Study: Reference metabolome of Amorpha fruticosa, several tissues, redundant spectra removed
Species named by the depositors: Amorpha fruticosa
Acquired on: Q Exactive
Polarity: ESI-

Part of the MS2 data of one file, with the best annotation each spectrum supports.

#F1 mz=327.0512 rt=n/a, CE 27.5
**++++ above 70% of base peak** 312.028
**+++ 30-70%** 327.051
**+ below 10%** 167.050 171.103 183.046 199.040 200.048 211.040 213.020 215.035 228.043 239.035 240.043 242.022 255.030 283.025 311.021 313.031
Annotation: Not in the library, but it fragments like Wedelolactone (COc1cc(O)c2c(c1)oc(=O)c1c3cc(O)c(O)cc3oc21) offset by +14.0157 = +CH2. Ion C17H11O7-, neutral C17H12O7. Probably one more CH2 (methylated form or homolog); the site is not known. The link is tentative.
Fragment ions: 327.051 precursor | 215.035 C12H7O4- loss of C5H4O3 | 211.040 C13H7O3- loss of C4H4O4 | 199.040 C12H7O3- loss of C5H4O4 | 183.046 C12H7O2- loss of C5H4O5

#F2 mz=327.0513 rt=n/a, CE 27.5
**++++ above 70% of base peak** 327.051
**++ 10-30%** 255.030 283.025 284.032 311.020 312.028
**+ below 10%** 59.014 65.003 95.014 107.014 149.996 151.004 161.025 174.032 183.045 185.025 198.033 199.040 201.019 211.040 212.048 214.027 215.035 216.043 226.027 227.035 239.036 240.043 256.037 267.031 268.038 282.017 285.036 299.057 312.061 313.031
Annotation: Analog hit: biochanin A | COc1ccc(-c2coc3cc(O)cc(O)c3c2=O)cc1 | [M-H]- | delta +43.9898 | +CO2. Formula C17H12O7, [M-H]-. The link is tentative.
Fragment ions: 327.051 precursor | 284.032 C15H8O6-• | 240.043 C14H8O4-• | 227.035 C13H7O4- loss of C4H4O3 | 215.035 C12H7O4- loss of C5H4O3 | 212.048 C13H8O3-• | 211.040 C13H7O3- loss of C4H4O4 | 199.040 C12H7O3- loss of C5H4O4 | 183.045 C12H7O2- loss of C5H4O5

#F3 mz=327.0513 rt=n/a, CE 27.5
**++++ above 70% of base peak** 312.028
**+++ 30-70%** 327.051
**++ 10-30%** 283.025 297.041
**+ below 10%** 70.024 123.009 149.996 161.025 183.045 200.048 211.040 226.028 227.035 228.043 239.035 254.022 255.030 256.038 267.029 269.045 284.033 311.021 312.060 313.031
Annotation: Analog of Wedelolactone (COc1cc(O)c2c(c1)oc(=O)c1c3cc(O)c(O)cc3oc21); mass difference +14.0157, +CH2. So [M-H]- of C17H12O7. The scaffold is a hypothesis.
Fragment ions: 327.051 precursor | 227.035 C13H7O4- loss of C4H4O3 | 211.040 C13H7O3- loss of C4H4O4 | 183.045 C12H7O2- loss of C5H4O5

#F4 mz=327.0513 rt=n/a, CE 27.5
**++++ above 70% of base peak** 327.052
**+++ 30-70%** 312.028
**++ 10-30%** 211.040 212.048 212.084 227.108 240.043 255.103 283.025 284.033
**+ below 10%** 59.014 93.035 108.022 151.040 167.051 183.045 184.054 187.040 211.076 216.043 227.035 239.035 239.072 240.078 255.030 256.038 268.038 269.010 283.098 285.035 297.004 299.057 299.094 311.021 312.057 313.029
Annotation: Ion formula C17H11O7-; adduct and structure open. Estimated probability 1.00.
Fragment ions: 327.052 precursor | 299.057 C16H11O6- loss of CO | 284.033 C15H8O6-• | 256.038 C14H8O5-• | 240.043 C14H8O4-• | 239.072 C15H11O3- loss of C2O4 | 227.035 C13H7O4- loss of C4H4O3 | 212.048 C13H8O3-• | 211.076 C14H11O2- loss of C3O5 | 211.040 C13H7O3- loss of C4H4O4 | 187.040 C11H7O3- loss of C6H4O4 | 183.045 C12H7O2- loss of C5H4O5 | 167.051 C12H7O- loss of C5H4O6 | 93.035 C6H5O- | 59.014 C2H3O2-

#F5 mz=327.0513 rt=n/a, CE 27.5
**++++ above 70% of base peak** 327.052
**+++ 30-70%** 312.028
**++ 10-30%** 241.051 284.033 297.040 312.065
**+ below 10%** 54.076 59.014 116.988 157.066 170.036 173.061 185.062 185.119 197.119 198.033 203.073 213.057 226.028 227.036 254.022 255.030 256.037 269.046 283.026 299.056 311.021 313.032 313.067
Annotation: Ion formula C17H11O7-; adduct and structure open. Estimated probability 1.00.
Fragment ions: 327.052 precursor | 299.056 C16H11O6- loss of CO | 297.040 C16H9O6- loss of CH2O | 284.033 C15H8O6-• | 241.051 C14H9O4- loss of C3H2O3 | 227.036 C13H7O4- loss of C4H4O3 | 213.057 C13H9O3- loss of C4H2O4 | 59.014 C2H3O2-
